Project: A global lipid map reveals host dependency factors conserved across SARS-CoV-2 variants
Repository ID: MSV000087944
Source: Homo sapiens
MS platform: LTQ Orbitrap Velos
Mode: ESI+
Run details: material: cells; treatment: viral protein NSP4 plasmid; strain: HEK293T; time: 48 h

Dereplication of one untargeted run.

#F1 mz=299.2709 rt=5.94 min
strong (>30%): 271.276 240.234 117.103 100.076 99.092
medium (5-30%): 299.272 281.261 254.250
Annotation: Likely formula C17H34N2O2 ([M+H]+, ion C17H35N2O2+).
Chance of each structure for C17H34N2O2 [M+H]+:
  CCCCCCCCCCCC(=O)NCCCN(C)C=O (in silico) (0.08)
  CCCCCCCCCCCC(=O)NCCCCNC=O (in silico) (0.03)
  something else (0.89)
Assigned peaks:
  99.092 C5H11N2+
  100.076 C5H10NO+
  117.103 C5H13N2O+
  240.234 C15H30NO+
  254.250 C16H32NO+
  271.276 C16H35N2O+
  281.261 C17H33N2O+
  299.272 C17H35N2O2+ (precursor)

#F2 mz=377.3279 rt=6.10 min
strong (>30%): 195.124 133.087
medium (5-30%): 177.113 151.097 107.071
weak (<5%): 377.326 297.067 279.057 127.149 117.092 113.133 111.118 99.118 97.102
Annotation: Likely formula C21H44O5 ([M+H]+, ion C21H45O5+).
Chance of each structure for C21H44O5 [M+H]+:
  2-[2-[2-(2-tridecoxyethoxy)ethoxy]ethoxy]ethanol, CCCCCCCCCCCCCOCCOCCOCCOCCO (0.30)
  2-[2-[2-[2-(11-methyldodecoxy)ethoxy]ethoxy]ethoxy]ethanol, CC(C)CCCCCCCCCCOCCOCCOCCOCCO (0.06)
  something else (0.64)
Assigned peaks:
  97.102 C7H13+
  107.071 C4H11O3+
  151.097 C6H15O4+
  195.124 C8H19O5+
  377.326 C21H45O5+ (precursor)

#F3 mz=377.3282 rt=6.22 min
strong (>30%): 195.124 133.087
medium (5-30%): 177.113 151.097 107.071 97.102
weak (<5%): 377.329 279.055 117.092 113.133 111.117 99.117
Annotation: Likely formula C21H44O5 ([M+H]+, ion C21H45O5+).
Chance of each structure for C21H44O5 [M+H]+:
  2-[2-[2-(2-tridecoxyethoxy)ethoxy]ethoxy]ethanol, CCCCCCCCCCCCCOCCOCCOCCOCCO (0.30)
  2-[2-[2-[2-(11-methyldodecoxy)ethoxy]ethoxy]ethoxy]ethanol, CC(C)CCCCCCCCCCOCCOCCOCCOCCO (0.06)
  something else (0.64)
Assigned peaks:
  97.102 C7H13+
  107.071 C4H11O3+
  151.097 C6H15O4+
  195.124 C8H19O5+
  377.329 C21H45O5+ (precursor)

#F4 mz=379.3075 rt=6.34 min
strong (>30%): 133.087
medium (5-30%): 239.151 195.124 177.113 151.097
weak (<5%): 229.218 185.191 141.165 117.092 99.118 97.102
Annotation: Ion formula C20H43O6+; adduct and structure open. Likely class: Organooxygen compounds.
Assigned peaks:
  133.087 C6H13O3+
  141.165 C10H21+
  151.097 C6H15O4+
  177.113 C8H17O4+
  195.124 C8H19O5+
  239.151 C10H23O6+

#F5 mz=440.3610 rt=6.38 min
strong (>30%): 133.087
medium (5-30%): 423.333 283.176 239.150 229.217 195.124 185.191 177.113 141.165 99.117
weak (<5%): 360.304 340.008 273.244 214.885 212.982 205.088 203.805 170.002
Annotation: Likely formula C22H46O7 ([M+NH4]+, ion C22H50NO7+).
Chance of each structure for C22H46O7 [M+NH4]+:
  CCCCCCCCCCOCCOCCOCCOCCOCCOCCO (0.48)
  CC(C)CCCCCCCOCCOCCOCCOCCOCCOCCO (0.05)
  something else (0.47)
Assigned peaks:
  99.117 C7H15+
  133.087 C6H13O3+
  141.165 C10H21+
  177.113 C8H17O4+
  185.191 C12H25O+
  195.124 C8H19O5+
  229.217 C14H29O2+
  239.150 C10H23O6+
  283.176 C12H27O7+
  423.333 C22H47O7+

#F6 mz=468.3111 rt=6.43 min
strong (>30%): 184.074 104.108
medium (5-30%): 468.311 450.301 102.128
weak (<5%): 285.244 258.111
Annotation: Lipid: LPC 14:0 (C22H46NO7P, [M+H]+). Branching and the place of the chain on the backbone are not determined.
Assigned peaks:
  102.128 C6H16N+
  104.108 C5H14NO+
  184.074 C5H15NO4P+
  450.301 C22H45NO6P+
  468.311 C22H47NO7P+ (precursor)

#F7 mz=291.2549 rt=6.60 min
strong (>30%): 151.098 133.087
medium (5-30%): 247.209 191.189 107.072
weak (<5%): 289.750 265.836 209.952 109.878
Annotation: Likely formula C16H34O4 ([M+H]+, ion C16H35O4+).
Chance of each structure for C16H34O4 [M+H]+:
  2-[2-(2-decoxyethoxy)ethoxy]ethanol, CCCCCCCCCCOCCOCCOCCO (0.31)
  something else (0.69)
Assigned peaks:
  107.072 C4H11O3+
  151.098 C6H15O4+

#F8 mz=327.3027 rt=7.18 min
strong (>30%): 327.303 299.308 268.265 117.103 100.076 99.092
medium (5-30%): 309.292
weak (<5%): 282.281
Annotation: Likely formula C19H38N2O2 ([M+H]+, ion C19H39N2O2+).
Chance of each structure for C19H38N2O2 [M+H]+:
  CCCCCCCCCCCCCC(=O)NCCCCNC=O (in silico) (0.07)
  CCCCCCCCCCCCCC(=O)NCCCNC(C)=O (in silico) (0.03)
  CCCCCCCCCCCCCC(=O)NCCCN(C)C=O (in silico) (0.03)
  something else (0.87)
Assigned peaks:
  99.092 C5H11N2+
  100.076 C5H10NO+
  117.103 C5H13N2O+
  268.265 C17H34NO+
  282.281 C18H36NO+
  299.308 C18H39N2O+
  309.292 C19H37N2O+
  327.303 C19H39N2O2+ (precursor)

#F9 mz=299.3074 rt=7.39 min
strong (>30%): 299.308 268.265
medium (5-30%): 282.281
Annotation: Likely formula C18H38N2O ([M+H]+, ion C18H39N2O+).
Chance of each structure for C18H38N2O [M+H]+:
  N-[3-(methylamino)propyl]tetradecanamide, CCCCCCCCCCCCCC(=O)NCCCNC (0.44)
  something else (0.56)
Assigned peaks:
  268.265 C17H34NO+
  282.281 C18H36NO+
  299.308 C18H39N2O+ (precursor)

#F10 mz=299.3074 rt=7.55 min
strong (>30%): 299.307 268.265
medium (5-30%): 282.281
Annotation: Likely formula C18H38N2O ([M+H]+, ion C18H39N2O+).
Chance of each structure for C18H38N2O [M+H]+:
  N-[3-(methylamino)propyl]tetradecanamide, CCCCCCCCCCCCCC(=O)NCCCNC (0.44)
  something else (0.56)
Assigned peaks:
  268.265 C17H34NO+
  282.281 C18H36NO+
  299.307 C18H39N2O+ (precursor)

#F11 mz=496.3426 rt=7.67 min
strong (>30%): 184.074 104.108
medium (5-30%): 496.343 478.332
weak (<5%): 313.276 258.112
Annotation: LPC 16:0, C24H50NO7P, [M+H]+; lysophosphatidylcholine by its class-specific fragments.
Assigned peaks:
  104.108 C5H14NO+
  184.074 C5H15NO4P+
  478.332 C24H49NO6P+
  496.343 C24H51NO7P+ (precursor)

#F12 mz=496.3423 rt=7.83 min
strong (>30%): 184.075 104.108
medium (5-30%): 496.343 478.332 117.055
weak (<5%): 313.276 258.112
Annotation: [M+H]+ of LPC 16:0, C24H50NO7P (rule-based lipid annotation).
Assigned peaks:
  104.108 C5H14NO+
  117.055 C5H9O3+
  184.075 C5H15NO4P+
  313.276 C19H37O3+
  478.332 C24H49NO6P+
  496.343 C24H51NO7P+ (precursor)

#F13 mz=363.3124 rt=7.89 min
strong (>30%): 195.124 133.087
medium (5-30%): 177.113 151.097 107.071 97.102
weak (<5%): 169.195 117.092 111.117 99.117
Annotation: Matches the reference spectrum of 3,6,9,12-Tetraoxatetracosan-1-ol. Formula C20H42O5, ion [M+H]+, structure CCCCCCCCCCCCOCCOCCOCCOCCO. The spectrum does not place double bonds or branches.
Assigned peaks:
  151.097 C6H15O4+
  169.195 C12H25+
  195.124 C8H19O5+

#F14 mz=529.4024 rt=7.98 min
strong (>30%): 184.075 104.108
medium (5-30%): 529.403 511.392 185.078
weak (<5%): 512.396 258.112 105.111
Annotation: Precursor ion composition C32H53N2O4+; no structure assigned.
Assigned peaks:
  104.108 C5H14NO+
  184.075 C9H12O4+•
  511.392 C32H51N2O3+
  529.403 C32H53N2O4+ (precursor)

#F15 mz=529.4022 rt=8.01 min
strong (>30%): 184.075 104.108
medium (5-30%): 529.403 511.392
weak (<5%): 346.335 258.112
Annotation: The ion is best explained as C32H53N2O4+.
Assigned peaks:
  104.108 C5H14NO+
  184.075 C9H12O4+•
  511.392 C32H51N2O3+
  529.403 C32H53N2O4+ (precursor)

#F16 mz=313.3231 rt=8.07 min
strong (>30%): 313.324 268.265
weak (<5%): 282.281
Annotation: Likely formula C19H40N2O ([M+H]+, ion C19H41N2O+).
Chance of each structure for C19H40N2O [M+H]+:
  N-[3-(dimethylamino)propyl]tetradecanamide, CCCCCCCCCCCCCC(=O)NCCCN(C)C (0.43)
  N-[3-(dimethylamino)propyl]-2-hexyloctanamide, CCCCCCC(CCCCCC)C(=O)NCCCN(C)C (0.05)
  N-[2-(dimethylamino)ethyl]-N-methyltetradecanamide, CCCCCCCCCCCCCC(=O)N(C)CCN(C)C (0.03)
  something else (0.49)
Assigned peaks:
  268.265 C17H34NO+
  282.281 C18H36NO+
  313.324 C19H41N2O+ (precursor)

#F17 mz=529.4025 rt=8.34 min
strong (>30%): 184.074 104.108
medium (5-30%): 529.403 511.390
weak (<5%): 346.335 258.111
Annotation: Precursor ion composition C32H53N2O4+; no structure assigned.
Assigned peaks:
  104.108 C5H14NO+
  184.074 C9H12O4+•
  529.403 C32H53N2O4+ (precursor)

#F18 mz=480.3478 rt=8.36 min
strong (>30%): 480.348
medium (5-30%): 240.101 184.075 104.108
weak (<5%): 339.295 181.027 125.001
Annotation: Likely formula C24H50NO6P ([M+H]+, ion C24H51NO6P+). Likely class: Glycerophospholipids.
Assigned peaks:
  104.108 C5H14NO+
  125.001 C2H6O4P+
  181.027 C5H10O5P+
  184.075 C5H15NO4P+
  240.101 C8H19NO5P+
  480.348 C24H51NO6P+ (precursor)

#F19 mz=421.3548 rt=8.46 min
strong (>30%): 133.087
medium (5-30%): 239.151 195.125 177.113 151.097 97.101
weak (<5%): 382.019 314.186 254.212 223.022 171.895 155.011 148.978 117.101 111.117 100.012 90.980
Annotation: Likely formula C23H48O6 ([M+H]+, ion C23H49O6+).
Chance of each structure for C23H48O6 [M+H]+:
  2-[2-[2-[2-(2-tridecoxyethoxy)ethoxy]ethoxy]ethoxy]ethanol, CCCCCCCCCCCCCOCCOCCOCCOCCOCCO (0.23)
  CC(C)CCCCCCCCCCOCCOCCOCCOCCOCCO (0.12)
  something else (0.65)
Assigned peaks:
  97.101 C7H13+
  111.117 C8H15+
  151.097 C6H15O4+
  195.125 C8H19O5+
  239.151 C10H23O6+

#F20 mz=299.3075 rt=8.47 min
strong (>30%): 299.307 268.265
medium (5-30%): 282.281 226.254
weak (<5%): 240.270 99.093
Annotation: Likely formula C18H38N2O ([M+H]+, ion C18H39N2O+).
Chance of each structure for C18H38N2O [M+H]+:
  N-[3-(methylamino)propyl]tetradecanamide, CCCCCCCCCCCCCC(=O)NCCCNC (0.11)
  something else (0.89)
Assigned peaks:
  226.254 C15H32N+
  268.265 C17H34NO+
  282.281 C18H36NO+
  299.307 C18H39N2O+ (precursor)

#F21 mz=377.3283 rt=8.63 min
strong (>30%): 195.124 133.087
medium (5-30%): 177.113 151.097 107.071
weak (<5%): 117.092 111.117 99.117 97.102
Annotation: Likely formula C21H44O5 ([M+H]+, ion C21H45O5+). Likely class: Organooxygen compounds.
Chance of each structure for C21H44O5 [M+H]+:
  2-[2-[2-(2-tridecoxyethoxy)ethoxy]ethoxy]ethanol, CCCCCCCCCCCCCOCCOCCOCCOCCO (0.30)
  2-[2-[2-[2-(11-methyldodecoxy)ethoxy]ethoxy]ethoxy]ethanol, CC(C)CCCCCCCCCCOCCOCCOCCOCCO (0.06)
  something else (0.64)
Assigned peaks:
  97.102 C7H13+
  107.071 C4H11O3+
  111.117 C8H15+
  151.097 C6H15O4+
  195.124 C8H19O5+

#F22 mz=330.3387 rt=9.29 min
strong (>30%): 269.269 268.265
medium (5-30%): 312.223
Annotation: Ion formula C20H44NO2+; adduct and structure open.
Assigned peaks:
  268.265 C17H34NO+

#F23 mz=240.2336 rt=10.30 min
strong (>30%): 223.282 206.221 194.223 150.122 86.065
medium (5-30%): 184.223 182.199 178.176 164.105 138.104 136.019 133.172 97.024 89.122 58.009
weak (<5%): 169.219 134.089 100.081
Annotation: No annotation.

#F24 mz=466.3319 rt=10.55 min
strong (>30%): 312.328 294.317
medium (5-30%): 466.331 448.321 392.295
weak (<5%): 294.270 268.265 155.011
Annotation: Likely formula C23H48NO6P ([M+H]+, ion C23H49NO6P+).
Assigned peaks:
  155.011 C3H8O5P+
  294.317 C20H40N+
  312.328 C20H42NO+
  392.295 C20H43NO4P+
  448.321 C23H47NO5P+
  466.331 C23H49NO6P+ (precursor)

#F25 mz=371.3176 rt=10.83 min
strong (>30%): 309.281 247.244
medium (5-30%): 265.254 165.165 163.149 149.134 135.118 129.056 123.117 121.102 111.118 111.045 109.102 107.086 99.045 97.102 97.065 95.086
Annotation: Likely formula C22H42O4 ([M+H]+, ion C22H43O4+).
Chance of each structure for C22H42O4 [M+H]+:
  2-(2-hydroxyethoxy)ethyl (Z)-octadec-9-enoate, CCCCCCCCC=CCCCCCCCC(=O)OCCOCCO (0.48)
  something else (0.52)
Assigned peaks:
  95.086 C7H11+
  97.065 C6H9O+
  97.102 C7H13+
  99.045 C5H7O2+
  107.086 C8H11+
  109.102 C8H13+
  111.045 C6H7O2+
  111.118 C8H15+
  121.102 C9H13+
  123.117 C9H15+
  129.056 C6H9O3+
  135.118 C10H15+
  149.134 C11H17+
  163.149 C12H19+
  165.165 C12H21+
  265.254 C18H33O+
  309.281 C20H37O2+

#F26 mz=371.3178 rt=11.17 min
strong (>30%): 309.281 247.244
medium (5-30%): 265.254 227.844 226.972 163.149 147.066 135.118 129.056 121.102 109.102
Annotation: Likely formula C22H42O4 ([M+H]+, ion C22H43O4+).
Chance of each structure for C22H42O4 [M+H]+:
  2-(2-hydroxyethoxy)ethyl (Z)-octadec-9-enoate, CCCCCCCCC=CCCCCCCCC(=O)OCCOCCO (0.48)
  something else (0.52)
Assigned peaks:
  109.102 C8H13+
  121.102 C9H13+
  129.056 C6H9O3+
  135.118 C10H15+
  147.066 C6H11O4+
  163.149 C12H19+
  265.254 C18H33O+
  309.281 C20H37O2+

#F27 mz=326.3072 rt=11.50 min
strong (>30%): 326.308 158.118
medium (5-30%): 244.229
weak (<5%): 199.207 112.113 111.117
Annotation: Likely formula C20H39NO2 ([M+H]+, ion C20H40NO2+).
Assigned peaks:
  158.118 C8H16NO2+
  199.207 C13H27O+
  244.229 C14H30NO2+
  326.308 C20H40NO2+ (precursor)

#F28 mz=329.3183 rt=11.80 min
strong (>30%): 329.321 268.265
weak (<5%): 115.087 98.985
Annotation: Ion formula C19H41N2O2+; adduct and structure open.
Chance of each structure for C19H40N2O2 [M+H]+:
  N,N-dimethyl-3-(tetradecanoylamino)propan-1-amine oxide, CCCCCCCCCCCCCC(=O)NCCC[N+](C)(C)[O-] (0.37)
  something else (0.63)
Assigned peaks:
  115.087 C5H11N2O+
  268.265 C17H34NO+
  329.321 C19H41N2O2+ (precursor)

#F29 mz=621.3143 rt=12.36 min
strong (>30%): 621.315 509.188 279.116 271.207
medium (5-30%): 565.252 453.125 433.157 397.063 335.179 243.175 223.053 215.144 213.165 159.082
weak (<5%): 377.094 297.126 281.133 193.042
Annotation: Likely formula C33H50O7P2 ([M+H]+, ion C33H51O7P2+).
Chance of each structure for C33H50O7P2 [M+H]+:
  CC(C)(C)c1ccc(OP2OCC3(CO2)COP(=O)(Oc2ccc(C(C)(C)C)cc2C(C)(C)C)OC3)c(C(C)(C)C)c1 (0.30)
  CC(C)(C)c1ccc(OP2(=O)OCC3(CO2)COP(=O)(c2ccc(C(C)(C)C)cc2C(C)(C)C)OC3)c(C(C)(C)C)c1 (in silico) (0.04)
  something else (0.66)
Assigned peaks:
  159.082 C11H11O+
  213.165 C16H21+
  215.144 C15H19O+
  223.053 C11H12O3P+
  243.175 C17H23O+
  271.207 C19H27O+
  279.116 C15H20O3P+
  335.179 C19H28O3P+
  377.094 C15H23O7P2+
  397.063 C17H19O7P2+
  433.157 C19H31O7P2+
  453.125 C21H27O7P2+
  509.188 C25H35O7P2+
  565.252 C29H43O7P2+
  621.315 C33H51O7P2+ (precursor)
